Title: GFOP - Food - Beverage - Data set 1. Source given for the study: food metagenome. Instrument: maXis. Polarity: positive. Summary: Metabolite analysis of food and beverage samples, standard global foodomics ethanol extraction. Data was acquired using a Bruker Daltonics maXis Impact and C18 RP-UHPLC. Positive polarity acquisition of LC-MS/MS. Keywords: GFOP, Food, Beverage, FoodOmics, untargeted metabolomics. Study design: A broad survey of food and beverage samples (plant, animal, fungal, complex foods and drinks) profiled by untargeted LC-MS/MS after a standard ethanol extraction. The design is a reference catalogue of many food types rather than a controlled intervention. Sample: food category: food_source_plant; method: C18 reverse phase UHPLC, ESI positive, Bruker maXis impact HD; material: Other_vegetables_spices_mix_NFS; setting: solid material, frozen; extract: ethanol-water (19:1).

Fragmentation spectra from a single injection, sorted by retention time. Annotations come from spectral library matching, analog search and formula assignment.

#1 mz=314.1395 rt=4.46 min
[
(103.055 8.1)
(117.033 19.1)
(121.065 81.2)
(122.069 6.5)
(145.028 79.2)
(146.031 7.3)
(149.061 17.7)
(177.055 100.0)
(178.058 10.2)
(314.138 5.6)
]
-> Neutral formula C18H19NO4 ([M+H]+); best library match feruloyltyramine, SMILES COc1cc(C=CC(=O)NCCc2ccc(O)cc2)ccc1O. (Benzenoids > Phenols).
Fragment ions: 103.055: C8H7+; 117.033: C8H5O+ loss of C10H15NO3; 121.065: C8H9O+ loss of C10H11NO3; 145.028: C9H5O2+ loss of C9H15NO2; 177.055: C10H9O3+ feruloyl acylium; 314.138: C18H20NO4+ precursor

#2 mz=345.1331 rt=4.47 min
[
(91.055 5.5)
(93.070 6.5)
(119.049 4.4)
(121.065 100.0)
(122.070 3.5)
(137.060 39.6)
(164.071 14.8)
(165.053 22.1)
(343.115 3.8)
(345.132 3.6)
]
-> The ion is C19H21O6+.
Candidates for C19H22O7 [M+H-H2O]+, with the chance of each: C=CC1C(O)OC=C(C(=O)OC)C1CC(=O)OCCc1ccc(O)cc1, p=0.30; COC(=O)C1=COC(C)C(C=O)C1CC(=O)OCCc1ccc(O)cc1, p=0.07; COC(=O)CC1C(C(=O)OCCc2ccc(O)cc2)=COC(C)C1C=O, p=0.04; none of these, p=0.59
Fragment ions: 93.070: C7H9+; 119.049: C8H7O+; 121.065: C8H9O+; 345.132: C19H21O6+ precursor

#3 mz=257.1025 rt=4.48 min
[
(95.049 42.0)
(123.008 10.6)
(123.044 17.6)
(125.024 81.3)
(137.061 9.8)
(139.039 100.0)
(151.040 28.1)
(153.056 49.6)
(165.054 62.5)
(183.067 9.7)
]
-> C12H17O6+; most likely C12H16O6 as [M+H]+. No structure assigned.
Candidates for C12H16O6 [M+H]+, with the chance of each: COC(=O)CC1C(C(=O)OC)=COC(C)C1C=O, p=0.17; none of these, p=0.83
Fragment ions: 95.049: C6H7O+ loss of C6H10O5; 123.044: C7H7O2+ loss of C5H10O4; 125.024: C6H5O3+ loss of C6H12O3; 139.039: C7H7O3+ loss of C5H10O3; 151.040: C8H7O3+ loss of C4H10O3; 153.056: C8H9O3+ loss of C4H8O3; 165.054: C9H9O3+ loss of C3H8O3

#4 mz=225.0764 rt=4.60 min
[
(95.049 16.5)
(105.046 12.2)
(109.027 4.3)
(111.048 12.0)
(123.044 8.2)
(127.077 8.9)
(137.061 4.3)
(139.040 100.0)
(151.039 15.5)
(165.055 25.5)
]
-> The ion is C11H13O5+.
Candidates for C11H14O6 [M+H-H2O]+, with the chance of each: Elenolic acid, COC(=O)C1=COC(C)C(C=O)C1CC(=O)O, p=0.26; COC(=O)C1=COC(O)C2C(C)OC(=O)CC12, p=0.03; none of these, p=0.71
Fragment ions: 95.049: C6H7O+ loss of C5H6O4; 123.044: C7H7O2+ loss of C4H6O3; 139.040: C7H7O3+ loss of C4H6O2; 151.039: C8H7O3+ loss of C3H6O2; 165.055: C9H9O3+ loss of C2H4O2

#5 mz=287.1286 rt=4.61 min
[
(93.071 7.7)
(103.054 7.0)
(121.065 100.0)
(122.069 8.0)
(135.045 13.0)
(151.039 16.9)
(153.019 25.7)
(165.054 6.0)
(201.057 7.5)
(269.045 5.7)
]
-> C17H19O4+; most likely C17H18O4 as [M+H]+. No structure assigned.
Fragment ions: 103.054: C8H7+ loss of C9H12O4; 121.065: C8H9O+ loss of C9H10O3; 135.045: C8H7O2+ loss of C9H12O2; 151.039: C8H7O3+ loss of C9H12O; 153.019: C7H5O4+ loss of C10H14

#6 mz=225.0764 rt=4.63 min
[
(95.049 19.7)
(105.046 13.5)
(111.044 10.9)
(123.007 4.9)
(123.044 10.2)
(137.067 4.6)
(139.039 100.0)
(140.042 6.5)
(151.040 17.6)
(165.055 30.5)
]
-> The ion is C11H13O5+.
Candidates for C11H14O6 [M+H-H2O]+, with the chance of each: Elenolic acid, COC(=O)C1=COC(C)C(C=O)C1CC(=O)O, p=0.26; COC(=O)C1=COC(O)C2C(C)OC(=O)CC12, p=0.03; none of these, p=0.71
Fragment ions: 95.049: C6H7O+ loss of C5H6O4; 111.044: C6H7O2+ loss of C5H6O3; 123.044: C7H7O2+ loss of C4H6O3; 139.039: C7H7O3+ loss of C4H6O2; 165.055: C9H9O3+ loss of C2H4O2

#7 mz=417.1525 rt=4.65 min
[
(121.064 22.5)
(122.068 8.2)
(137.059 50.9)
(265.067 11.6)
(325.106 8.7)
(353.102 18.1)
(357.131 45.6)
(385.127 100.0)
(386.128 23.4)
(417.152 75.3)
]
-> C20H26NaO8+; most likely C20H26O8 as [M+Na]+. No structure assigned.
Fragment ions: 121.064: C8H9O+; 325.106: C17H18NaO5+ loss of C3H8O3; 357.131: C18H22NaO6+ loss of C2H4O2; 385.127: C19H22NaO7+ loss of CH4O; 417.152: C20H26NaO8+ precursor

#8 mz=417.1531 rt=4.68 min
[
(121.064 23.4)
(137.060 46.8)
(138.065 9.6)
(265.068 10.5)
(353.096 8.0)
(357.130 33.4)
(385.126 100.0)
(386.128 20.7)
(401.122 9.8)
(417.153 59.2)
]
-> C20H26NaO8+; most likely C20H26O8 as [M+Na]+. No structure assigned.
Fragment ions: 121.064: C8H9O+; 265.068: C11H14NaO6+ loss of C9H12O2; 357.130: C18H22NaO6+ loss of C2H4O2; 385.126: C19H22NaO7+ loss of CH4O; 401.122: C19H22NaO8+ loss of CH4; 417.153: C20H26NaO8+ precursor

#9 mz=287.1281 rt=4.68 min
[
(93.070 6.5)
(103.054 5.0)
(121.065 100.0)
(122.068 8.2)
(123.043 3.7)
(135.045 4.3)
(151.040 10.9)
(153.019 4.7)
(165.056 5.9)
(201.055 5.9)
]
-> C17H19O4+; most likely C17H18O4 as [M+H]+. No structure assigned.
Fragment ions: 93.070: C7H9+ loss of C10H10O4; 103.054: C8H7+ loss of C9H12O4; 121.065: C8H9O+ loss of C9H10O3; 135.045: C8H7O2+ loss of C9H12O2; 151.040: C8H7O3+ loss of C9H12O; 153.019: C7H5O4+ loss of C10H14; 165.056: C9H9O3+ loss of C8H10O; 201.055: C12H9O3+ loss of C5H10O

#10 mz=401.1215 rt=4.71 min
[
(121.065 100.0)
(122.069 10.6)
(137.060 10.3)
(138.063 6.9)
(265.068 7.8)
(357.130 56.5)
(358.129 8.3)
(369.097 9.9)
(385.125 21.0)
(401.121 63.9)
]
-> C19H22NaO8+; most likely C19H22O8 as [M+Na]+. No structure assigned.
Candidates for C19H22O8 [M+Na]+, with the chance of each: Oleuropein aglycone, CC=C1C(O)OC=C(C(=O)OC)C1CC(=O)OCCc1ccc(O)c(O)c1, p=0.26; COC(=O)C1=COC(O)C2C(OCCc3ccc(O)cc3)COC(=O)CC12, p=0.04; 2-(3,4-Dihydroxyphenylethyl)-6-epi-elenaiate, COC(=O)C1=COC(C)C(C=O)C1CC(=O)OCCc1ccc(O)c(O)c1, p=0.04; COC(=O)C1=COC2COC(O)C2C1CC(=O)OCCc1ccc(O)cc1, p=0.03; none of these, p=0.63
Fragment ions: 121.065: C8H9O+; 357.130: C18H22NaO6+ loss of CO2; 401.121: C19H22NaO8+ precursor

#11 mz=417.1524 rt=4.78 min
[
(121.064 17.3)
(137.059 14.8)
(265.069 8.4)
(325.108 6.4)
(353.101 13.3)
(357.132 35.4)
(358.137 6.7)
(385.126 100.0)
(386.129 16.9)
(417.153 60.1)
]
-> C20H26NaO8+; most likely C20H26O8 as [M+Na]+. No structure assigned.
Fragment ions: 121.064: C8H9O+; 265.069: C11H14NaO6+ loss of C9H12O2; 325.108: C19H17O5+ loss of CH9NaO3; 357.132: C18H22NaO6+ loss of C2H4O2; 385.126: C19H22NaO7+ loss of CH4O; 417.153: C20H26NaO8+ precursor

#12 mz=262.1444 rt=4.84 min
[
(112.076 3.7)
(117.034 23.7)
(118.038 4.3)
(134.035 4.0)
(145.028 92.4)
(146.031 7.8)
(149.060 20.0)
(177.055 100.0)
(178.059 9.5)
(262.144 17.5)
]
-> The ion is C15H20NO3+. Likely class: Cinnamic acids and derivatives.
Fragment ions: 117.034: C8H5O+ loss of C7H15NO2; 145.028: C9H5O2+ loss of C6H15NO; 149.060: C9H9O2+ loss of C6H11NO; 177.055: C10H9O3+ loss of C5H11N; 262.144: C15H20NO3+ precursor

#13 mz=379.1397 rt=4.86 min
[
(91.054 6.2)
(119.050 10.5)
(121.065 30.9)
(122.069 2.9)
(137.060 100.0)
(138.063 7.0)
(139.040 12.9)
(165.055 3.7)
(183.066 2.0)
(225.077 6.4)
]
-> C19H23O8+; most likely C19H22O8 as [M+H]+. No structure assigned.
Candidates for C19H22O8 [M+H]+, with the chance of each: Oleuropein aglycone, CC=C1C(O)OC=C(C(=O)OC)C1CC(=O)OCCc1ccc(O)c(O)c1, p=0.30; 2-(3,4-Dihydroxyphenylethyl)-6-epi-elenaiate, COC(=O)C1=COC(C)C(C=O)C1CC(=O)OCCc1ccc(O)c(O)c1, p=0.27; CC=C(C=O)C(CC(=O)OCCc1ccc(O)c(O)c1)C(C=O)C(=O)OC, p=0.03; none of these, p=0.40
Fragment ions: 91.054: C7H7+; 119.050: C8H7O+; 121.065: C8H9O+; 139.040: C7H7O3+; 225.077: C11H13O5+ loss of C8H10O3

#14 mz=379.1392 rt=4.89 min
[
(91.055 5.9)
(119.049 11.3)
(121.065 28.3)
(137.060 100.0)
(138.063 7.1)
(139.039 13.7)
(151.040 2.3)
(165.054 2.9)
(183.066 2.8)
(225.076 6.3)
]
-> C19H23O8+; most likely C19H22O8 as [M+H]+. No structure assigned.
Candidates for C19H22O8 [M+H]+, with the chance of each: Oleuropein aglycone, CC=C1C(O)OC=C(C(=O)OC)C1CC(=O)OCCc1ccc(O)c(O)c1, p=0.30; 2-(3,4-Dihydroxyphenylethyl)-6-epi-elenaiate, COC(=O)C1=COC(C)C(C=O)C1CC(=O)OCCc1ccc(O)c(O)c1, p=0.27; CC=C(C=O)C(CC(=O)OCCc1ccc(O)c(O)c1)C(C=O)C(=O)OC, p=0.03; none of these, p=0.40
Fragment ions: 91.055: C7H7+; 119.049: C8H7O+; 121.065: C8H9O+; 139.039: C7H7O3+; 225.076: C11H13O5+ loss of C8H10O3

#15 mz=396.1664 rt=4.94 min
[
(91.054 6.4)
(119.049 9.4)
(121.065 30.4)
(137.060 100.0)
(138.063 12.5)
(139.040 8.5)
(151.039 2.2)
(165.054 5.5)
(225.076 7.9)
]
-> C19H26NO8+; most likely C19H22O8 as [M+NH4]+. No structure assigned. Likely class: Phenols.
Candidates for C19H22O8 [M+NH4]+, with the chance of each: Oleuropein aglycone, CC=C1C(O)OC=C(C(=O)OC)C1CC(=O)OCCc1ccc(O)c(O)c1, p=0.29; 2-(3,4-Dihydroxyphenylethyl)-6-epi-elenaiate, COC(=O)C1=COC(C)C(C=O)C1CC(=O)OCCc1ccc(O)c(O)c1, p=0.20; COC(=O)CC1C(C(=O)OCCc2ccc(O)c(O)c2)=COC(C)C1C=O, p=0.03; oleuropein (aldehyde form), CC(=O)OC1=COC(C)C(C=O)C1CC(=O)OCCc1ccc(O)c(O)c1, p=0.03; none of these, p=0.45
Fragment ions: 91.054: C7H7+; 119.049: C8H7O+; 121.065: C8H9O+; 139.040: C7H7O3+; 225.076: C11H13O5+ loss of C8H13NO3

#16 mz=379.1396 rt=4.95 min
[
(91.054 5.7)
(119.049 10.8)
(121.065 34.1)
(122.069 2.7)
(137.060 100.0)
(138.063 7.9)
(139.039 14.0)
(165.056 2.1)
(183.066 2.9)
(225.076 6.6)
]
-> C19H23O8+; most likely C19H22O8 as [M+H]+. No structure assigned. Likely class: Phenols.
Candidates for C19H22O8 [M+H]+, with the chance of each: Oleuropein aglycone, CC=C1C(O)OC=C(C(=O)OC)C1CC(=O)OCCc1ccc(O)c(O)c1, p=0.30; 2-(3,4-Dihydroxyphenylethyl)-6-epi-elenaiate, COC(=O)C1=COC(C)C(C=O)C1CC(=O)OCCc1ccc(O)c(O)c1, p=0.27; CC=C(C=O)C(CC(=O)OCCc1ccc(O)c(O)c1)C(C=O)C(=O)OC, p=0.03; none of these, p=0.40
Fragment ions: 91.054: C7H7+; 119.049: C8H7O+; 121.065: C8H9O+; 139.039: C7H7O3+; 225.076: C11H13O5+ loss of C8H10O3

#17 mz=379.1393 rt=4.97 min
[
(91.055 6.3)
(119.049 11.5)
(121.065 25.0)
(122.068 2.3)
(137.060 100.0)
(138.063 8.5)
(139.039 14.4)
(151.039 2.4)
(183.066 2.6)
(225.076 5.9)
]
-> C19H23O8+; most likely C19H22O8 as [M+H]+. No structure assigned. Likely class: Phenols.
Candidates for C19H22O8 [M+H]+, with the chance of each: Oleuropein aglycone, CC=C1C(O)OC=C(C(=O)OC)C1CC(=O)OCCc1ccc(O)c(O)c1, p=0.30; 2-(3,4-Dihydroxyphenylethyl)-6-epi-elenaiate, COC(=O)C1=COC(C)C(C=O)C1CC(=O)OCCc1ccc(O)c(O)c1, p=0.27; CC=C(C=O)C(CC(=O)OCCc1ccc(O)c(O)c1)C(C=O)C(=O)OC, p=0.03; none of these, p=0.40
Fragment ions: 91.055: C7H7+; 119.049: C8H7O+; 121.065: C8H9O+; 139.039: C7H7O3+; 225.076: C11H13O5+ loss of C8H10O3

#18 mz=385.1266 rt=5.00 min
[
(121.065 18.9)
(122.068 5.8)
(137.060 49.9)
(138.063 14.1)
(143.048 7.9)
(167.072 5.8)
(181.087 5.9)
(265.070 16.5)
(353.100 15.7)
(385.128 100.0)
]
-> C19H22NaO7+; most likely C19H22O7 as [M+Na]+. No structure assigned.
Candidates for C19H22O7 [M+Na]+, with the chance of each: Ligstroside-aglycone, CC=C1C(O)OC=C(C(=O)OC)C1CC(=O)OCCc1ccc(O)cc1, p=0.15; COC(=O)C1=COC(C)C(C=O)C1CC(=O)OCCc1ccc(O)cc1, p=0.04; none of these, p=0.81
Fragment ions: 121.065: C8H9O+; 181.087: C10H13O3+; 353.100: C18H18NaO6+ loss of CH4O; 385.128: C19H22NaO7+ precursor

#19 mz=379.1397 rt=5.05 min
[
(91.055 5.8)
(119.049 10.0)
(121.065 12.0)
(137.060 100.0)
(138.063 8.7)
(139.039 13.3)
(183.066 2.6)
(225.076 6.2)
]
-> C19H23O8+; most likely C19H22O8 as [M+H]+. No structure assigned. Likely class: Phenols.
Candidates for C19H22O8 [M+H]+, with the chance of each: Oleuropein aglycone, CC=C1C(O)OC=C(C(=O)OC)C1CC(=O)OCCc1ccc(O)c(O)c1, p=0.30; 2-(3,4-Dihydroxyphenylethyl)-6-epi-elenaiate, COC(=O)C1=COC(C)C(C=O)C1CC(=O)OCCc1ccc(O)c(O)c1, p=0.27; CC=C(C=O)C(CC(=O)OCCc1ccc(O)c(O)c1)C(C=O)C(=O)OC, p=0.03; none of these, p=0.40
Fragment ions: 91.055: C7H7+; 119.049: C8H7O+; 121.065: C8H9O+; 139.039: C7H7O3+; 225.076: C11H13O5+ loss of C8H10O3

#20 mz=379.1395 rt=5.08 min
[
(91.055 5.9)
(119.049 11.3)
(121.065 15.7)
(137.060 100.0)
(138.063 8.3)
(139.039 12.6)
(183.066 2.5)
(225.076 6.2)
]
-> C19H23O8+; most likely C19H22O8 as [M+H]+. No structure assigned. Likely class: Phenols.
Candidates for C19H22O8 [M+H]+, with the chance of each: Oleuropein aglycone, CC=C1C(O)OC=C(C(=O)OC)C1CC(=O)OCCc1ccc(O)c(O)c1, p=0.30; 2-(3,4-Dihydroxyphenylethyl)-6-epi-elenaiate, COC(=O)C1=COC(C)C(C=O)C1CC(=O)OCCc1ccc(O)c(O)c1, p=0.27; CC=C(C=O)C(CC(=O)OCCc1ccc(O)c(O)c1)C(C=O)C(=O)OC, p=0.03; none of these, p=0.40
Fragment ions: 91.055: C7H7+; 119.049: C8H7O+; 121.065: C8H9O+; 139.039: C7H7O3+; 225.076: C11H13O5+ loss of C8H10O3

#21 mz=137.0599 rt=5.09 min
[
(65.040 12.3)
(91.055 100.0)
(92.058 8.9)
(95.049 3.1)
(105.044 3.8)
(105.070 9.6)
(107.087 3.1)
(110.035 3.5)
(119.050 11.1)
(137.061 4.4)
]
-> C8H9O2+; most likely C8H8O2 as [M+H]+. No structure assigned.
Candidates for C8H8O2 [M+H]+, with the chance of each: 3a,4-dihydro-3H-2-benzofuran-1-one, O=C1OCC2CC=CC=C12, p=0.11; 7,7a-dihydro-4H-1-benzofuran-2-one, O=C1C=C2CC=CCC2O1, p=0.09; none of these, p=0.80
Fragment ions: 65.040: C5H5+ loss of C3H4O2; 91.055: C7H7+ loss of CH2O2; 119.050: C8H7O+ loss of H2O

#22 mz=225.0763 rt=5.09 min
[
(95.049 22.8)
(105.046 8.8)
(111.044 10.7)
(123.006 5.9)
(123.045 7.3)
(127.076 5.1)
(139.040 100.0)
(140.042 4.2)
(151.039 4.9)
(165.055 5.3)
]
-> The ion is C11H13O5+.
Candidates for C11H14O6 [M+H-H2O]+, with the chance of each: Elenolic acid, COC(=O)C1=COC(C)C(C=O)C1CC(=O)O, p=0.26; COC(=O)C1=COC(O)C2C(C)OC(=O)CC12, p=0.03; none of these, p=0.71
Fragment ions: 95.049: C6H7O+ loss of C5H6O4; 111.044: C6H7O2+ loss of C5H6O3; 123.045: C7H7O2+ loss of C4H6O3; 127.076: C7H11O2+ loss of C4H2O3; 139.040: C7H7O3+ loss of C4H6O2; 151.039: C8H7O3+ loss of C3H6O2; 165.055: C9H9O3+ loss of C2H4O2

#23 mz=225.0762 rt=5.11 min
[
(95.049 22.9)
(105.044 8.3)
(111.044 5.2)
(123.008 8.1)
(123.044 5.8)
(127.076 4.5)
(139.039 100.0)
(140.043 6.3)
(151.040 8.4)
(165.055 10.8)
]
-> The ion is C11H13O5+.
Candidates for C11H14O6 [M+H-H2O]+, with the chance of each: Elenolic acid, COC(=O)C1=COC(C)C(C=O)C1CC(=O)O, p=0.26; COC(=O)C1=COC(O)C2C(C)OC(=O)CC12, p=0.03; none of these, p=0.71
Fragment ions: 95.049: C6H7O+ loss of C5H6O4; 111.044: C6H7O2+ loss of C5H6O3; 123.044: C7H7O2+ loss of C4H6O3; 127.076: C7H11O2+ loss of C4H2O3; 139.039: C7H7O3+ loss of C4H6O2; 151.040: C8H7O3+ loss of C3H6O2; 165.055: C9H9O3+ loss of C2H4O2

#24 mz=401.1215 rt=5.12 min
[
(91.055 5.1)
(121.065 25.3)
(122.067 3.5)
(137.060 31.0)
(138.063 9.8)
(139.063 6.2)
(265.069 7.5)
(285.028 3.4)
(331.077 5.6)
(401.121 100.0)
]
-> C19H22NaO8+; most likely C19H22O8 as [M+Na]+. No structure assigned.
Candidates for C19H22O8 [M+Na]+, with the chance of each: Oleuropein aglycone, CC=C1C(O)OC=C(C(=O)OC)C1CC(=O)OCCc1ccc(O)c(O)c1, p=0.20; 2-(3,4-Dihydroxyphenylethyl)-6-epi-elenaiate, COC(=O)C1=COC(C)C(C=O)C1CC(=O)OCCc1ccc(O)c(O)c1, p=0.13; CC=C(C=O)C(CC(=O)OCCc1ccc(O)c(O)c1)C(C=O)C(=O)OC, p=0.07; none of these, p=0.60
Fragment ions: 91.055: C7H7+; 121.065: C8H9O+; 265.069: C11H14NaO6+ loss of C8H8O2; 401.121: C19H22NaO8+ precursor

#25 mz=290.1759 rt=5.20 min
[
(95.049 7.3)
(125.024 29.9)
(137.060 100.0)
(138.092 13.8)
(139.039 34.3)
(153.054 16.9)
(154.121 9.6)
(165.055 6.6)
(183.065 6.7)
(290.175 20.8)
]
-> The ion is C17H24NO3+.
Fragment ions: 95.049: C6H7O+ loss of C11H17NO2; 125.024: C6H5O3+ loss of C11H19N; 138.092: C8H12NO+ loss of C9H12O2; 139.039: C7H7O3+ loss of C10H17N; 153.054: C8H9O3+ loss of C9H15N; 165.055: C9H9O3+ loss of C8H15N; 290.175: C17H24NO3+ precursor

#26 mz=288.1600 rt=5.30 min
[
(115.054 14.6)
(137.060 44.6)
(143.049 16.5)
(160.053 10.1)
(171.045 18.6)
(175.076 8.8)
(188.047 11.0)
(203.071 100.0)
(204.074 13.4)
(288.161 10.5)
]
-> The ion is C17H22NO3+. Likely class: Phenols.
Fragment ions: 115.054: C9H7+ loss of C8H15NO3; 143.049: C10H7O+ loss of C7H15NO2; 160.053: C10H8O2+•; 171.045: C11H7O2+ loss of C6H15NO; 175.076: C11H11O2+ loss of C6H11NO; 188.047: C11H8O3+•; 203.071: C12H11O3+ loss of C5H11N; 288.161: C17H22NO3+ precursor

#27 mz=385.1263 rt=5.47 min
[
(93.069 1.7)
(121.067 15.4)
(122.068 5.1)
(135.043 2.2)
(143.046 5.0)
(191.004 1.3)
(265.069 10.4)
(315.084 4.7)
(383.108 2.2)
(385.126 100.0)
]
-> No annotation.

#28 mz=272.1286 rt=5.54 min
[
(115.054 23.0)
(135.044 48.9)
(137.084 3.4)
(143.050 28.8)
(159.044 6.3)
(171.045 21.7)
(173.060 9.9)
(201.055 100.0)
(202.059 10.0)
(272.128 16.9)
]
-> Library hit: Piperyline; C16H17NO3; [M+H]+; O=C(C=CC=Cc1ccc2c(c1)OCO2)N1CCCC1. (Benzodioxoles).
Fragment ions: 115.054: C9H7+ loss of C7H11NO3; 135.044: C8H7O2+ loss of C8H11NO; 143.050: C10H7O+ loss of C6H11NO2; 159.044: C10H7O2+ loss of C6H11NO; 171.045: C11H7O2+ loss of C5H11NO; 173.060: C11H9O2+ loss of C5H9NO; 201.055: C12H9O3+ loss of C4H9N; 272.128: C16H18NO3+ precursor

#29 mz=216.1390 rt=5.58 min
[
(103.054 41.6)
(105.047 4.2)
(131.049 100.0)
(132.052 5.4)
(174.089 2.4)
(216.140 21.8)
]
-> The ion is C14H18NO+. Likely class: Cinnamic acids and derivatives.
Fragment ions: 103.054: C8H7+ loss of C6H11NO; 131.049: C9H7O+ loss of C5H11N; 216.140: C14H18NO+ precursor

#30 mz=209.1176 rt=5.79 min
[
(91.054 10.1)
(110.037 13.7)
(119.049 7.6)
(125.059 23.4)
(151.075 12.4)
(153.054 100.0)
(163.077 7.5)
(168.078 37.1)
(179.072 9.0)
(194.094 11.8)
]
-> C12H17O3+; most likely C12H16O3 as [M+H]+. No structure assigned. Likely class: Phenol ethers.
Candidates for C12H16O3 [M+H]+, with the chance of each: Elemicin, C=CCc1cc(OC)c(OC)c(OC)c1, p=0.55; gamma-Asarone, C=CCc1cc(OC)c(OC)cc1OC, p=0.20; none of these, p=0.25
Fragment ions: 91.054: C7H7+ loss of C5H10O3; 110.037: C6H6O2+•; 119.049: C8H7O+ loss of C4H10O2; 125.059: C7H9O2+ loss of C5H8O; 151.075: C9H11O2+ loss of C3H6O; 153.054: C8H9O3+ loss of C4H8; 168.078: C9H12O3+•; 194.094: C11H14O3+•

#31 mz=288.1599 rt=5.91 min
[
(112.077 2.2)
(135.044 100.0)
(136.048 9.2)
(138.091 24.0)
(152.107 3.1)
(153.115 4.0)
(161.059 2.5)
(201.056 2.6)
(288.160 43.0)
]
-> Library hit: Piperanine; C17H21NO3; [M+H]+; N1(C(=O)C=CCCc2ccc3c(c2)OCO3)CCCCC1. (Benzodioxoles).
Fragment ions: 135.044: C8H7O2+ methylenedioxybenzyl or methoxybenzoyl; 138.091: C8H12NO+ loss of C9H10O2; 152.107: C9H14NO+ loss of C8H8O2; 161.059: C10H9O2+ loss of C7H13NO; 288.160: C17H22NO3+ precursor

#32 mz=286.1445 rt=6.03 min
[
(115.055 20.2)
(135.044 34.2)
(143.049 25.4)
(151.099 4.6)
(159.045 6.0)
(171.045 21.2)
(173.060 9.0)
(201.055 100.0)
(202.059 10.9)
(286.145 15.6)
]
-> Level 2: Piperine | C17H19NO3 | [M+H]+ | O=C(C=CC=Cc1ccc2c(c1)OCO2)N1CCCCC1. Compound class: Alkaloids and derivatives.
Fragment ions: 115.055: C9H7+ loss of C8H13NO3; 135.044: C8H7O2+ loss of C9H13NO; 143.049: C10H7O+ loss of C7H13NO2; 159.045: C10H7O2+ loss of C7H13NO; 171.045: C11H7O2+ loss of C6H13NO; 173.060: C11H9O2+ loss of C6H11NO; 201.055: C12H9O3+ loss of C5H11N; 286.145: C17H20NO3+ precursor

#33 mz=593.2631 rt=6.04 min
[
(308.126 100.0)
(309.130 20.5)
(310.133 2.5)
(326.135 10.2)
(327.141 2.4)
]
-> The ion is C34H38N2NaO6+.
Fragment ions: 308.126: C17H19NNaO3+

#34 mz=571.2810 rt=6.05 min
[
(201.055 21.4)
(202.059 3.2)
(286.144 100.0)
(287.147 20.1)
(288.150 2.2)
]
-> The ion is C34H39N2O6+. Likely class: Benzodioxoles.
Fragment ions: 201.055: C12H9O3+; 286.144: C17H20NO3+

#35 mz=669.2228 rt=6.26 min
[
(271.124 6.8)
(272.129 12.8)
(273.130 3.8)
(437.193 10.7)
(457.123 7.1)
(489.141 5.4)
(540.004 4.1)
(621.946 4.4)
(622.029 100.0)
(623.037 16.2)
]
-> Unassigned.

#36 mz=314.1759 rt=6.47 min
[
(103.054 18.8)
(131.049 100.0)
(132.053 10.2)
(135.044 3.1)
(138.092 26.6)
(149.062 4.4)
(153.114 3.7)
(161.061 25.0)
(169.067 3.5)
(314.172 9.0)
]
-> The ion is C19H24NO3+. Likely class: Benzodioxoles.
Fragment ions: 103.054: C8H7+; 131.049: C9H7O+ loss of C10H17NO2; 138.092: C8H12NO+ loss of C11H12O2; 161.061: C10H9O2+ loss of C9H15NO; 314.172: C19H24NO3+ precursor

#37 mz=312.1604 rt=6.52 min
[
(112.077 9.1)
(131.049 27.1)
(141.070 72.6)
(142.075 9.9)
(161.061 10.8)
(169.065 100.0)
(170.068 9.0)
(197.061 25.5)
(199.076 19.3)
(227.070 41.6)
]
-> The ion is C19H22NO3+.
Fragment ions: 112.077: C6H10NO+; 131.049: C9H7O+ loss of C10H15NO2; 141.070: C11H9+ loss of C8H13NO3; 161.061: C10H9O2+ loss of C9H13NO; 169.065: C12H9O+ loss of C7H13NO2; 197.061: C13H9O2+ loss of C6H13NO; 199.076: C13H11O2+ loss of C6H11NO; 227.070: C14H11O3+ loss of C5H11N

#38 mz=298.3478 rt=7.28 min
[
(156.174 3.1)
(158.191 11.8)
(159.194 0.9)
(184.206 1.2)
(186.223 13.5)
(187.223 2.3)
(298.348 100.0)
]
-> The ion is C20H44N+. Likely class: Organonitrogen compounds.
Fragment ions: 158.191: C10H24N+ loss of C10H20; 184.206: C12H26N+ loss of C8H18; 186.223: C12H28N+ loss of C8H16; 298.348: C20H44N+ precursor
